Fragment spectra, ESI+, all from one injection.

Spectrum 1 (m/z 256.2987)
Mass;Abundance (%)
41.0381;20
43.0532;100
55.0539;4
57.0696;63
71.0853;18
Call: Ion formula probably C17H38N+. Class: Organonitrogen compounds. Confidence 0.85. Observed at 5.9 min.
Peak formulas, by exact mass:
  71.0853 = C5H11+
  57.0696 = C4H9+
  55.0539 = C4H7+
  43.0532 = C3H7+
  41.0381 = C3H5+

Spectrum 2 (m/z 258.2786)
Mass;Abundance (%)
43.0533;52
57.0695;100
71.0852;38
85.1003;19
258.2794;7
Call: Ion formula C16H36NO+; adduct and structure open. Confidence 0.99. Observed at 5.9 min.
Peak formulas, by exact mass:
  258.2794 = C16H36NO+ precursor
  85.1003 = C6H13+
  71.0852 = C5H11+
  57.0695 = C4H9+
  43.0533 = C3H7+

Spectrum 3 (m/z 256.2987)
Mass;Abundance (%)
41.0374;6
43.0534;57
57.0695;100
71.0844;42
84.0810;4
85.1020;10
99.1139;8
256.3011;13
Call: Ion formula C17H38N+; adduct and structure open. Class: Organonitrogen compounds. Confidence 1.00. Observed at 5.9 min.
Peak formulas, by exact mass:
  256.3011 = C17H38N+ precursor
  85.1020 = C6H13+
  71.0844 = C5H11+
  57.0695 = C4H9+
  43.0534 = C3H7+

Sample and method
Species: Phaeobacter piscinae
Mass spectrometer: 6540 Q-TOF LC/MS
This injection: genotype: wild type; time: 72 h; strain: S26; genome: PRJNA266107
Data set: Phaeobacter and mutant time series 17 and 72 hours
